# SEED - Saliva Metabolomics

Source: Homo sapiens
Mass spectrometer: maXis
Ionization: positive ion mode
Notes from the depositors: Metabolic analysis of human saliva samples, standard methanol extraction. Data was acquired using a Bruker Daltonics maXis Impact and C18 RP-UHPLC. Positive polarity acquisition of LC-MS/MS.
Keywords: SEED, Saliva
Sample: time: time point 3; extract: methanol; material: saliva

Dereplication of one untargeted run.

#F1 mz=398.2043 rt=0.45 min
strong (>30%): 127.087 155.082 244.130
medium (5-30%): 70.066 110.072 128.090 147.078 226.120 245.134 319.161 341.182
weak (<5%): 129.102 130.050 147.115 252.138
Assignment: Likely formula C17H27N5O6 ([M+H]+, ion C17H28N5O6+).
Possible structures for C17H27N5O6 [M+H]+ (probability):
  NCC(=O)N1CCCC1C(=O)N1CCCC1C(=O)NC(CCC(N)=O)C(=O)O (in silico) 0.22
  something else 0.78
Peak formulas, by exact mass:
  341.182: C15H25N4O5+ loss of C2H3NO
  319.161: C12H23N4O6+ loss of C5H5N
  244.130: C10H18N3O4+ loss of C7H10N2O2
  226.120: C10H16N3O3+ loss of C7H12N2O3
  147.115: C6H15N2O2+
  147.078: C5H11N2O3+
  129.102: C6H13N2O+
  127.087: C6H11N2O+
  110.072: C5H8N3+
  70.066: C4H8N+

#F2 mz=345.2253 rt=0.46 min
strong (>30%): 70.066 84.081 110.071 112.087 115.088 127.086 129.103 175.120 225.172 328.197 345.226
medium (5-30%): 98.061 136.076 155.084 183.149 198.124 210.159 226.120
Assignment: Likely formula C14H28N6O4 ([M+H]+, ion C14H29N6O4+).
Possible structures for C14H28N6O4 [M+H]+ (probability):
  Arg-Ile-Gly, CCC(C)C(NC(=O)C(N)CCCN=C(N)N)C(=O)NCC(=O)O 0.07
  Arg-Leu-Gly, CC(C)CC(NC(=O)C(N)CCCN=C(N)N)C(=O)NCC(=O)O 0.05
  something else 0.88
Peak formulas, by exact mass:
  345.226: precursor
  226.120: C10H16N3O3+ loss of C4H13N3O
  225.172: C11H21N4O+ loss of C3H8N2O3
  210.159: C6H20N5O3+ loss of C8H9NO
  198.124: C9H16N3O2+ loss of C5H13N3O2
  183.149: C10H19N2O+ loss of C4H10N4O3
  175.120: C6H15N4O2+ loss of C8H14N2O2
  136.076: C8H10NO+
  129.103: C6H13N2O+
  115.088: C5H11N2O+
  112.087: C5H10N3+
  110.071: C5H8N3+
  98.061: C5H8NO+
  84.081: C5H10N+
  70.066: C4H8N+

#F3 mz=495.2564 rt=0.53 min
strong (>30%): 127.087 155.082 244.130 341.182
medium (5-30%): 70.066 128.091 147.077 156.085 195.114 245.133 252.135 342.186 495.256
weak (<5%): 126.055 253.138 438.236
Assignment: Likely formula C22H34N6O7 ([M+H]+, ion C22H35N6O7+).
Possible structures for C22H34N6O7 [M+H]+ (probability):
  NCC(=O)N1CCCC1C(=O)N1CCCC1C(=O)N1CCCC1C(=O)NC(CCC(N)=O)C(=O)O (in silico) 0.23
  something else 0.77
Peak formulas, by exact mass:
  495.256: precursor
  438.236: C20H32N5O6+ loss of C2H3NO
  252.135: C12H18N3O3+
  244.130: C10H18N3O4+
  195.114: C10H15N2O2+
  147.077: C5H11N2O3+
  127.087: C6H11N2O+
  126.055: C6H8NO2+
  70.066: C4H8N+

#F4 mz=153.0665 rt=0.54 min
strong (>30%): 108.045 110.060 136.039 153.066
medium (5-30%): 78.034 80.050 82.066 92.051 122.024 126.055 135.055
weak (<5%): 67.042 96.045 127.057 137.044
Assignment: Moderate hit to N1-Methyl-2-pyridone-5-carboxamide, Cn1cc(C(=N)O)ccc1=O; C7H8N2O2 as [M+H]+. The formula is firmer than the structure.
Peak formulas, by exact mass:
  153.066: precursor
  136.039: C7H6NO2+ loss of NH3
  122.024: C6H4NO2+ loss of CH5N
  110.060: C6H8NO+ loss of HNCO
  108.045: C6H6NO+ loss of CH3NO
  92.051: C6H6N+ loss of CH3NO2
  82.066: C5H8N+ loss of C2HNO2
  80.050: C5H6N+ loss of C2H3NO2
  78.034: C5H4N+ loss of C2H5NO2

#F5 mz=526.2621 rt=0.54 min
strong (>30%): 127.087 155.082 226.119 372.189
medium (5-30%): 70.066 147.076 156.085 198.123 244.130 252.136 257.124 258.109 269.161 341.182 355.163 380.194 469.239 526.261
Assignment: Likely formula C22H35N7O8 ([M+H]+, ion C22H36N7O8+).
Possible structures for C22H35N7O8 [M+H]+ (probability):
  NCC(=O)N1CCCC1C(=O)N1CCCC1C(=O)NC(CCC(N)=O)C(=O)NC(CCC(N)=O)C(=O)O (in silico) 0.23
  something else 0.77
Peak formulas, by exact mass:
  526.261: precursor
  380.194: C17H26N5O5+ loss of C5H10N2O3
  355.163: C15H23N4O6+ loss of C7H13N3O2
  258.109: C10H16N3O5+
  252.136: C12H18N3O3+
  226.119: C10H16N3O3+
  127.087: C6H11N2O+
  70.066: C4H8N+

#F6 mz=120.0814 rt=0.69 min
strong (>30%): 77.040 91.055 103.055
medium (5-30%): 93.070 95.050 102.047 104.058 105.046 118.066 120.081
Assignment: The ion is C8H10N+.
Peak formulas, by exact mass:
  120.081: precursor
  103.055: C8H7+ loss of NH3
  93.070: C7H9+ loss of HCN
  91.055: C7H7+ loss of CH3N
  77.040: C6H5+ loss of C2H5N

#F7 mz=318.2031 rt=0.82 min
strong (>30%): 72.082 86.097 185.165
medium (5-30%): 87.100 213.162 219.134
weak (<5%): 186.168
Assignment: Likely formula C14H27N3O5 ([M+H]+, ion C14H28N3O5+).
Possible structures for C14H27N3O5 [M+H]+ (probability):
  Val-Ile-Ser, CCC(C)C(NC(=O)C(N)C(C)C)C(=O)NC(CO)C(=O)O 0.13
  Val-Leu-Ser, CC(C)CC(NC(=O)C(N)C(C)C)C(=O)NC(CO)C(=O)O 0.06
  Ile-Val-Ser, CCC(C)C(N)C(=O)NC(C(=O)NC(CO)C(=O)O)C(C)C 0.06
  Leu-Val-Ser, CC(C)CC(N)C(=O)NC(C(=O)NC(CO)C(=O)O)C(C)C 0.03
  something else 0.72
Peak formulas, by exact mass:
  219.134: C9H19N2O4+ loss of C5H9NO
  213.162: C11H21N2O2+ loss of C3H7NO3
  185.165: C10H21N2O+ loss of C4H7NO4
  86.097: C5H12N+
  72.082: C4H10N+

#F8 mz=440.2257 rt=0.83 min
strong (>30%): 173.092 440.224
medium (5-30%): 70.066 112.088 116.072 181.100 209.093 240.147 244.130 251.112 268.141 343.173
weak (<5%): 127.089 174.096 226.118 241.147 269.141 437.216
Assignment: Likely formula C18H29N7O6 ([M+H]+, ion C18H30N7O6+). Class: Polypeptides.
Possible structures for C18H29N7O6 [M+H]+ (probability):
  N=C(N)NCCCC(NC(=O)C1CCC(=O)N1)C(=O)NCC(=O)N1CCCC1C(=O)O (in silico) 0.21
  something else 0.79
Peak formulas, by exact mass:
  440.224: precursor
  343.173: C13H23N6O5+ loss of C5H7NO
  268.141: C11H18N5O3+ loss of C7H12N2O3
  251.112: C6H15N6O5+ loss of C12H15NO
  244.130: C10H18N3O4+ loss of C8H12N4O2
  209.093: C10H13N2O3+
  181.100: C9H13N2O2+
  173.092: C7H13N2O3+
  127.089: C6H11N2O+
  116.072: C5H10NO2+
  112.088: C5H10N3+
  70.066: C4H8N+

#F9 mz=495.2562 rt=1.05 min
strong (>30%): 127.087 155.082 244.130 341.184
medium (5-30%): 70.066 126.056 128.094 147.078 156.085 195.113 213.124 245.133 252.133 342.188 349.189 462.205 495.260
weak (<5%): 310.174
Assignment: Likely formula C22H34N6O7 ([M+H]+, ion C22H35N6O7+).
Possible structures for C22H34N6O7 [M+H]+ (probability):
  NCC(=O)N1CCCC1C(=O)N1CCCC1C(=O)N1CCCC1C(=O)NC(CCC(N)=O)C(=O)O (in silico) 0.23
  something else 0.77
Peak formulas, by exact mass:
  495.260: precursor
  349.189: C17H25N4O4+ loss of C5H10N2O3
  341.184: C15H25N4O5+ loss of C7H10N2O2
  310.174: C10H24N5O6+ loss of C12H11NO
  244.130: C10H18N3O4+
  213.124: C10H17N2O3+
  147.078: C5H11N2O3+
  127.087: C6H11N2O+
  126.056: C6H8NO2+
  70.066: C4H8N+

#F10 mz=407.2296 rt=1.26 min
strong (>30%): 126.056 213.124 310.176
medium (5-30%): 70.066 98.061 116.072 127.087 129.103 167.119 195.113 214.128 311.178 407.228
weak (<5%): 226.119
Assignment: Likely formula C20H30N4O5 ([M+H]+, ion C20H31N4O5+).
Possible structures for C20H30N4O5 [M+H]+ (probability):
  O=C(O)C1CCCN1C(=O)C1CCCN1C(=O)C1CCCN1C(=O)C1CCCN1 (in silico) 0.22
  O=C(OC(=O)C1CCCN1C(=O)C1CCCN1)C1CCCN1C(=O)C1CCCN1 0.04
  something else 0.74
Peak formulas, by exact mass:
  407.228: precursor
  310.176: C15H24N3O4+ loss of C5H7NO
  226.119: C10H16N3O3+ loss of C10H15NO2
  213.124: C10H17N2O3+ loss of C10H14N2O2
  195.113: C10H15N2O2+
  167.119: C9H15N2O+
  129.103: C6H13N2O+
  127.087: C6H11N2O+
  126.056: C6H8NO2+
  116.072: C5H10NO2+
  98.061: C5H8NO+
  70.066: C4H8N+

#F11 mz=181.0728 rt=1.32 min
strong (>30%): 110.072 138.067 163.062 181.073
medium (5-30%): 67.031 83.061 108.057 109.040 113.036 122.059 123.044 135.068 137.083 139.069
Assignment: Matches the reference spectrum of Theobromine. Formula C7H8N4O2, ion [M+H]+, structure Cn1cnc2c1c(=O)[nH]c(=O)n2C.
Peak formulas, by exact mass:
  181.073: precursor
  163.062: C7H7N4O+ loss of H2O
  138.067: C6H8N3O+ loss of HNCO
  137.083: C6H9N4+ loss of CO2
  135.068: C6H7N4+ loss of CH2O2
  122.059: C5H6N4+•
  113.036: C4H5N2O2+ loss of C3H4N2
  110.072: C5H8N3+ loss of C2HNO2
  109.040: C5H5N2O+ loss of C2H4N2O
  108.057: C5H6N3+ loss of C2H3NO2
  83.061: C4H7N2+ loss of C3H2N2O2
  67.031: C3H3N2+ loss of C4H6N2O2

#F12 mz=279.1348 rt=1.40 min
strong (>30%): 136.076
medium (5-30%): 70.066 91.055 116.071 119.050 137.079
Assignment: Putatively tyrosyl-proline (C14H18N2O4, [M+H]+): NC(Cc1ccc(O)cc1)C(=O)N1CCCC1C(=O)O.
Peak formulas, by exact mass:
  136.076: C8H10NO+ tyrosine immonium
  119.050: C8H7O+ loss of C6H12N2O3
  116.071: C5H10NO2+ loss of C9H9NO2
  91.055: C7H7+ benzyl/tropylium
  70.066: C4H8N+ pyrrolinium (proline/pyrrolidine immonium)

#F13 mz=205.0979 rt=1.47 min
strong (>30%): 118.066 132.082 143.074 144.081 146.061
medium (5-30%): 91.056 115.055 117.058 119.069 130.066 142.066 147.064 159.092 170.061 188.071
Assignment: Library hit: Tryptophan; C11H12N2O2; [M+H]+; NC(Cc1c[nH]c2ccccc12)C(=O)O.
Peak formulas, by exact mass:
  188.071: C11H10NO2+ loss of NH3
  170.061: C11H8NO+ loss of H2O + NH3
  159.092: C10H11N2+ tryptophan immonium
  146.061: C9H8NO+ loss of C2H5NO
  144.081: C10H10N+ loss of CH3NO2
  143.074: C10H9N+•
  142.066: C10H8N+ loss of CH5NO2
  132.082: C9H10N+ loss of C2H3NO2
  130.066: C9H8N+ indolylmethyl (quinolinium)
  118.066: C8H8N+ loss of C3H5NO2
  117.058: C8H7N+•
  115.055: C9H7+ loss of C2H6N2O2
  91.056: C7H7+ loss of C4H6N2O2

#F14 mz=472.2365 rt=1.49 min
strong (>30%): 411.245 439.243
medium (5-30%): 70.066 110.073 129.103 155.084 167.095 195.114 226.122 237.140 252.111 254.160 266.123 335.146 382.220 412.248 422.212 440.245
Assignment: Unassigned.

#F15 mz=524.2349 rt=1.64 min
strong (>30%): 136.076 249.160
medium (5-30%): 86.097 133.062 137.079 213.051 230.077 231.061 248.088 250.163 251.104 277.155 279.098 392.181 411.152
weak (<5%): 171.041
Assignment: Likely formula C23H33N5O9 ([M+H]+, ion C23H34N5O9+).
Peak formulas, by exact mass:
  411.152: C17H23N4O8+ loss of C6H11NO
  279.098: C13H15N2O5+
  277.155: C15H21N2O3+
  251.104: C12H15N2O4+
  249.160: C14H21N2O2+
  248.088: C8H14N3O6+
  230.077: C8H12N3O5+
  171.041: C6H7N2O4+
  136.076: C8H10NO+
  133.062: C4H9N2O3+
  86.097: C5H12N+

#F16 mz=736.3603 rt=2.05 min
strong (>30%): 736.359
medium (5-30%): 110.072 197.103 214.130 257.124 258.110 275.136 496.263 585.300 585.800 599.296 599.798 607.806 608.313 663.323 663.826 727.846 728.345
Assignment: No confident match or formula.

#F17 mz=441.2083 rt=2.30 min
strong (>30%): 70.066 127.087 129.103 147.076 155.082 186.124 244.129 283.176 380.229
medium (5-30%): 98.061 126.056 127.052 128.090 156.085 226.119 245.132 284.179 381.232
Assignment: Likely formula C18H28N6O7 ([M+H]+, ion C18H29N6O7+).
Possible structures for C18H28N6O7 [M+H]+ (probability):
  NC(=O)CCC(NC(=O)C1CCCN1C(=O)C1CCCN1C(=O)CNC(N)=O)C(=O)O (in silico) 0.17
  something else 0.83
Peak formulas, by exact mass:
  284.179: C17H22N3O+ loss of CH7N3O6
  244.129: C10H18N3O4+ loss of C8H11N3O3
  186.124: C8H16N3O2+
  147.076: C5H11N2O3+
  129.103: C6H13N2O+
  127.087: C6H11N2O+
  127.052: C5H7N2O2+
  126.056: C6H8NO2+
  98.061: C5H8NO+
  70.066: C4H8N+

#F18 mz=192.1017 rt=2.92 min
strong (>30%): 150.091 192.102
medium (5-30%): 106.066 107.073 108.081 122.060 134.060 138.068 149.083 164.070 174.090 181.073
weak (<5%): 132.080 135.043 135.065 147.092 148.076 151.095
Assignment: The ion is C11H14NO2+.
Peak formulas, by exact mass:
  192.102: precursor
  150.091: C9H12NO+ loss of C2H2O
  149.083: C9H11NO+•
  148.076: C9H10NO+ loss of C2H4O
  138.068: C8H10O2+•
  134.060: C8H8NO+ loss of C3H6O
  122.060: C7H8NO+ loss of C4H6O
  108.081: C7H10N+ loss of C4H4O2
  107.073: C7H9N+•
  106.066: C7H8N+ loss of C4H6O2

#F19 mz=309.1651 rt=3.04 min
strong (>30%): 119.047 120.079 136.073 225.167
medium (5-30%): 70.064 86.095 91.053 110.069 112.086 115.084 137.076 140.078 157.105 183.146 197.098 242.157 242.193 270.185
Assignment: Unknown.

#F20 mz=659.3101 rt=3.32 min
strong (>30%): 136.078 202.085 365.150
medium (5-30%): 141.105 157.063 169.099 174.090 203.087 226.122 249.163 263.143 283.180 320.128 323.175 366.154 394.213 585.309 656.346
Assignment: Likely formula C31H42N6O10 ([M+H]+, ion C31H43N6O10+).
Possible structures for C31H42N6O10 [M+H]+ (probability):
  CC(C)CC(NC(=O)C(Cc1ccc(O)cc1)NC(=O)C(CC(N)=O)NC(=O)C(N)CO)C(=O)NC(Cc1ccc(O)cc1)C(=O)O (in silico) 0.11
  something else 0.89
Peak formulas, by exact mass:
  585.309: C29H41N6O7+ loss of C2H2O3
  249.163: C19H21+
  169.099: C8H13N2O2+
  157.063: C6H9N2O3+

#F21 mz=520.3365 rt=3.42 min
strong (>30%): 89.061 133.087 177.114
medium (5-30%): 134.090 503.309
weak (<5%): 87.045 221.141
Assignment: Level 2: undecaethylene glycol | C22H46O12 | [M+NH4]+ | OCCOCCOCCOCCOCCOCCOCCOCCOCCOCCOCCO.
Peak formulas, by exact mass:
  503.309: C22H47O12+ loss of NH3
  221.141: C10H21O5+
  177.114: C8H17O4+
  133.087: C6H13O3+
  89.061: C4H9O2+
  87.045: C4H7O2+

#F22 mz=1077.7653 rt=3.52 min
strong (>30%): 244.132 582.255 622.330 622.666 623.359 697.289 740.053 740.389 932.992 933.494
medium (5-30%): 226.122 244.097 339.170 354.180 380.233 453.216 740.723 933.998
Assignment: Unassigned.

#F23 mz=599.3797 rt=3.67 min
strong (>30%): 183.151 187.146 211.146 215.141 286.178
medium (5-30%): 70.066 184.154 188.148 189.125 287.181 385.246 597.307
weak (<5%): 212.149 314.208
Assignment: Likely formula C28H50N6O8 ([M+H]+, ion C28H51N6O8+). Class: Polypeptides.
Peak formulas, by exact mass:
  385.246: C18H33N4O5+
  314.208: C15H28N3O4+
  286.178: C13H24N3O4+
  215.141: C10H19N2O3+
  211.146: C11H19N2O2+
  189.125: C8H17N2O3+
  187.146: C9H19N2O2+
  183.151: C10H19N2O+
  70.066: C4H8N+

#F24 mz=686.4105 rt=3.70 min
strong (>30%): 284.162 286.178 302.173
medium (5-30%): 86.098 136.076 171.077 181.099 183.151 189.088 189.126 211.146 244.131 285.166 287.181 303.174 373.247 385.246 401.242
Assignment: Likely formula C31H55N7O10 ([M+H]+, ion C31H56N7O10+).
Peak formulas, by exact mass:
  373.247: C17H33N4O5+
  211.146: C11H19N2O2+
  189.126: C11H15N3+•
  189.088: C7H13N2O4+
  183.151: C10H19N2O+
  181.099: C9H13N2O2+
  171.077: C7H11N2O3+
  136.076: C8H10NO+
  86.098: C5H12N+

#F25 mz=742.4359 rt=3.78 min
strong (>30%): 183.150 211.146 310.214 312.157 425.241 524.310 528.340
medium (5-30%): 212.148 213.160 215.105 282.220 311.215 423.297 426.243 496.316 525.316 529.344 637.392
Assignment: Likely formula C34H59N7O11 ([M+H]+, ion C34H60N7O11+).
Peak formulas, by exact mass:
  310.214: C16H28N3O3+
  282.220: C15H28N3O2+
  213.160: C11H21N2O2+
  211.146: C11H19N2O2+
  183.150: C10H19N2O+

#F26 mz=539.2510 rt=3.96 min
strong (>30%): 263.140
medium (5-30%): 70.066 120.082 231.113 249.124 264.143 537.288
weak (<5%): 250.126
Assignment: Likely formula C28H34N4O7 ([M+H]+, ion C28H35N4O7+).
Possible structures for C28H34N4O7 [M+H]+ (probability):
  NC(CCC(=O)O)C(=O)NC(Cc1ccccc1)C(=O)N1CCCC1C(=O)NC(Cc1ccccc1)C(=O)O (in silico) 0.19
  NC(CCC(=O)NC(Cc1ccccc1)C(=O)N1CCCC1C(=O)NC(Cc1ccccc1)C(=O)O)C(=O)O (in silico) 0.03
  something else 0.78
Peak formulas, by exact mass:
  263.140: C14H19N2O3+
  249.124: C13H17N2O3+
  231.113: C13H15N2O2+
  120.082: C8H10N+
  70.066: C4H8N+

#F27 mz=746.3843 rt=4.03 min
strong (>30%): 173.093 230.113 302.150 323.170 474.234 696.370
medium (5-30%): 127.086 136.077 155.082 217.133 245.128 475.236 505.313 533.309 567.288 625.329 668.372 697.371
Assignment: Not annotated.

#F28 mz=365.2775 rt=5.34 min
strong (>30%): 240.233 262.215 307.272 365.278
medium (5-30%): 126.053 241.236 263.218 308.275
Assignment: [M+Na]+ of C19H38N2O3: Lauramidopropyl betaine, CCCCCCCCCCCC(=O)NCCC[N+](C)(C)CC(=O)[O-], or an isomer much like it.
Possible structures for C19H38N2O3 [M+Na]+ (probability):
  Lauramidopropyl betaine, CCCCCCCCCCCC(=O)NCCC[N+](C)(C)CC(=O)[O-] 0.97
  something else 0.03
Peak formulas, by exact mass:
  365.278: precursor
  307.272: C17H36N2NaO+ loss of C2H2O2
  262.215: C15H29NNaO+ loss of C4H9NO2
  240.233: C15H30NO+ loss of C4H8NNaO2
  126.053: C4H9NNaO2+

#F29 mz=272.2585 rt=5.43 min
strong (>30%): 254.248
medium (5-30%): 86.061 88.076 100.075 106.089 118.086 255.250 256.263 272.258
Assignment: Likely formula C16H33NO2 ([M+H]+, ion C16H34NO2+).
Possible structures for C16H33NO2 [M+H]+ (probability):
  CCCCCCCCCCCCN1CCOC(O)C1 (in silico) 0.11
  something else 0.89
Peak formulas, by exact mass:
  272.258: precursor
  254.248: C16H32NO+ loss of H2O
  118.086: C5H12NO2+ loss of C11H22
  88.076: C4H10NO+ loss of C12H24O
  86.061: C4H8NO+ loss of C12H26O
